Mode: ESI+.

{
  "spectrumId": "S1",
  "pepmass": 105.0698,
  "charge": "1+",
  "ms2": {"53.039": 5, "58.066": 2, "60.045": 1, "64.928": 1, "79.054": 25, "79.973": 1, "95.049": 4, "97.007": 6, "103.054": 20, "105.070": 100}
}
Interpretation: Ion formula C8H9+; adduct and structure open. tR 3.0 min.
Fragment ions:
- 53.039 C4H5+ (C4H4 lost)
- 79.054 C6H7+ (C2H2 lost)
- 105.070 precursor

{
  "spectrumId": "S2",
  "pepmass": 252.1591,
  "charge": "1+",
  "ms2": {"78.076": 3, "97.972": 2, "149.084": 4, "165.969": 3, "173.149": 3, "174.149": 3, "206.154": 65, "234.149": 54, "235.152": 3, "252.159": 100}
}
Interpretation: Likely formula C14H21NO3 ([M+H]+, ion C14H22NO3+). tR 3.0 min.
Fragment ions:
- 206.154 C13H20NO+ (CH2O2 lost)
- 234.149 C14H20NO2+ (H2O lost)
- 252.159 precursor
Ranked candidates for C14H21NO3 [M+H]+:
- CC(C)CC(NCCc1ccc(O)cc1)C(=O)O, p=10%
- 8-(5-hydroxy-6-methyl-2-pyridinyl)octanoic acid, Cc1nc(CCCCCCCC(=O)O)ccc1O, p=6%
- 2-[(2-hydroxy-2-phenylethyl)amino]-4-methylpentanoic acid, CC(C)CC(NCC(O)c1ccccc1)C(=O)O, p=5%
- not listed, p=79%

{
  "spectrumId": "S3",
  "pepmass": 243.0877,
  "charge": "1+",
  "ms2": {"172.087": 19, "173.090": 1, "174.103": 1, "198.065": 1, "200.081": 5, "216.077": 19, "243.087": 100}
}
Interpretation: C12H10N4O2, seen as [M+H]+; assigned to lumichrome, Cc1cc2nc3[nH]c(=O)[nH]c(=O)c3nc2cc1C. Class: Pteridines and derivatives. tR 3.2 min.
Fragment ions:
- 172.087 C10H10N3+ (C2HNO2 lost)
- 198.065 C11H8N3O+ (CH3NO lost)
- 200.081 C11H10N3O+ (HNCO lost)
- 216.077 C11H10N3O2+ (HCN lost)
- 243.087 precursor
Ranked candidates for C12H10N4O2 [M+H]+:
- lumichrome, Cc1cc2nc3[nH]c(=O)[nH]c(=O)c3nc2cc1C, p=95%
- not listed, p=5%

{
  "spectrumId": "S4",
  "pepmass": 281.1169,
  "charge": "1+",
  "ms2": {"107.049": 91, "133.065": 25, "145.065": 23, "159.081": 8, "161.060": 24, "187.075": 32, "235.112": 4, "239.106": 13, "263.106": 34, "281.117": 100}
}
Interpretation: Ion formula C18H17O3+; adduct and structure open. tR 3.2 min.
Fragment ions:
- 107.049 C7H7O+
- 133.065 C9H9O+
- 145.065 C10H9O+
- 159.081 C11H11O+
- 161.060 C10H9O2+
- 187.075 C12H11O2+ (C6H6O lost)
- 235.112 C17H15O+ (CH2O2 lost)
- 239.106 C16H15O2+ (C2H2O lost)
- 263.106 C18H15O2+ (H2O lost)
- 281.117 precursor

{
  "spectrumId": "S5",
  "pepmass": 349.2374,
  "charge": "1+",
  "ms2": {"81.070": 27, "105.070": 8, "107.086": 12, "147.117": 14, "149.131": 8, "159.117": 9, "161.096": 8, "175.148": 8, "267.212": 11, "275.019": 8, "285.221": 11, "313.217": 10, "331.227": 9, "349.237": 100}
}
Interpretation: Ion formula C21H33O4+; adduct and structure open. Class: Steroids and steroid derivatives. tR 3.3 min.
Fragment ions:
- 81.070 C6H9+
- 105.070 C8H9+
- 107.086 C8H11+
- 147.117 C11H15+
- 149.131 C11H17+
- 159.117 C12H15+
- 161.096 C11H13O+
- 175.148 C13H19+
- 285.221 C20H29O+ (CH2O2 + H2O lost)
- 331.227 C21H31O3+ (H2O lost)
- 349.237 precursor
Ranked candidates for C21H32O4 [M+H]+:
- CC12CC(C(=O)O)=C(O)CC1CCC1C2CCC2(C)C1CCC2(C)O, p=14%
- CC(=O)C1(O)CCC2C3CCC4CC(O)CCC4(C)C3C(=O)CC21C, p=13%
- CC1CC2C3CCC4CC(O)CCC4(C)C3C(=O)CC2(C)C1C(=O)O, p=7%
- CC12CCC(O)CC1=CCC1C2CCC2(C)C(C(O)C(=O)O)CCC12, p=4%
- not listed, p=62%

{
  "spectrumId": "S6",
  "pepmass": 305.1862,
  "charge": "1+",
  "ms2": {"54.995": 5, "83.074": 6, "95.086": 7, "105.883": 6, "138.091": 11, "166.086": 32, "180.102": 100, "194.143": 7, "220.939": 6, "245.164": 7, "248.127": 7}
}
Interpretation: Ion formula C17H25N2O3+; adduct and structure open. tR 3.3 min.
Fragment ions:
- 95.086 C7H11+
- 138.091 C8H12NO+
- 166.086 C9H12NO2+
- 180.102 C10H14NO2+
- 245.164 C15H21N2O+ (C2H4O2 lost)
- 248.127 C14H18NO3+ (C3H7N lost)

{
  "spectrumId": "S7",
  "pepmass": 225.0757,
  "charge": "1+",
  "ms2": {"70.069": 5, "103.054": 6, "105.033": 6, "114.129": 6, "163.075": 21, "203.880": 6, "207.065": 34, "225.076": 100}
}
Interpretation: Likely formula C11H12O5 ([M+H]+, ion C11H13O5+). tR 3.4 min.
Fragment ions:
- 103.054 C8H7+
- 105.033 C7H5O+
- 163.075 C10H11O2+ (CH2O3 lost)
- 207.065 C11H11O4+ (H2O lost)
- 225.076 precursor

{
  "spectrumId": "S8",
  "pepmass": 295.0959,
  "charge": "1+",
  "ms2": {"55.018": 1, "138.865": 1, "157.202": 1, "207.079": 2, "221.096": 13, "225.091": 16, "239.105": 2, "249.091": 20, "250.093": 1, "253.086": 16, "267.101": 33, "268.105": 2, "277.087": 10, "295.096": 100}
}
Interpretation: Ion formula C18H15O4+; adduct and structure open. tR 3.4 min.
Fragment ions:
- 207.079 C15H11O+ (C3H4O3 lost)
- 221.096 C16H13O+ (C2H2O3 lost)
- 225.091 C15H13O2+ (C3H2O2 lost)
- 249.091 C17H13O2+ (CH2O2 lost)
- 253.086 C16H13O3+ (C2H2O lost)
- 267.101 C17H15O3+ (CO lost)
- 277.087 C18H13O3+ (H2O lost)
- 295.096 precursor

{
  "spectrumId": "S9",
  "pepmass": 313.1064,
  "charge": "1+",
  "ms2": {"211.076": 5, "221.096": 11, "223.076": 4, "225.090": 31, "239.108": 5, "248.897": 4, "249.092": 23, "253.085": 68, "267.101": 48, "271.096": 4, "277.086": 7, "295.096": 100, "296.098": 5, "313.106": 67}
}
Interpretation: Likely formula C18H16O5 ([M+H]+, ion C18H17O5+). tR 3.4 min.
Fragment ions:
- 211.076 C14H11O2+
- 221.096 C16H13O+ (C2H4O4 lost)
- 225.090 C15H13O2+ (C3H4O3 lost)
- 249.092 C17H13O2+ (CH2O2 + H2O lost)
- 253.085 C16H13O3+ (C2H4O2 lost)
- 267.101 C17H15O3+ (CH2O2 lost)
- 277.086 C18H13O3+ (2 H2O lost)
- 295.096 C18H15O4+ (H2O lost)
- 313.106 precursor

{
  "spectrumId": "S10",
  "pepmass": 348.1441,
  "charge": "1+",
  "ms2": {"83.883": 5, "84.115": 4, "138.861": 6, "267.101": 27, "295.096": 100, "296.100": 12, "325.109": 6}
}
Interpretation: Likely formula C18H18O6 ([M+NH4]+, ion C18H22NO6+). tR 3.4 min.
Fragment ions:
- 267.101 C17H15O3+ (CH7NO3 lost)
- 295.096 C18H15O4+ (2 H2O + NH3 lost)

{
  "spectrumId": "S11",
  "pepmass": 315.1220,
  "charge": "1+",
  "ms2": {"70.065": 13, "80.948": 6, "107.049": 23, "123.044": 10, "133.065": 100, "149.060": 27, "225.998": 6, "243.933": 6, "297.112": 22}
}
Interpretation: C18H19O5+ fits the precursor and fragments; [M+H]+ of C18H18O5. Structure not assigned. tR 3.6 min.
Fragment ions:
- 107.049 C7H7O+
- 123.044 C7H7O2+
- 133.065 C9H9O+
- 149.060 C9H9O2+
- 297.112 C18H17O4+ (H2O lost)

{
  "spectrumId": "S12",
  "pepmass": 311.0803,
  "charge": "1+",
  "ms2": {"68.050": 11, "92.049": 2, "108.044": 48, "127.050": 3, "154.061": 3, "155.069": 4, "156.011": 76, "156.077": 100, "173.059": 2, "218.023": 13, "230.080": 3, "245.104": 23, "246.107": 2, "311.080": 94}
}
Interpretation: [M+H]+, C12H14N4O4S, c1cc(N)ccc1S(=O)(=O)Nc1cc(OC)nc(OC)n1, Sulfadimethoxine [level 2]. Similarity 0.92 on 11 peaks. tR 3.6 min.
Fragment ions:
- 92.049 C6H6N+
- 108.044 C6H6NO+
- 127.050 C5H7N2O2+
- 154.061 C6H8N3O2+
- 156.011 C6H6NO2S+
- 156.077 C6H10N3O2+
- 218.023 C6H8N3O4S+ (C6H7N lost)
- 245.104 C12H13N4O2+ (H2O2S lost)
- 311.080 precursor

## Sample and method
Sample origin: Rattus
MS platform: Q Exactive
Preparation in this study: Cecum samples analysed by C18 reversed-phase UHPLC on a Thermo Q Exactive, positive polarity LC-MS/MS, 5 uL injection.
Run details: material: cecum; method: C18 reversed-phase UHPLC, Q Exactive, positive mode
Title: SEED - Rat Cecum
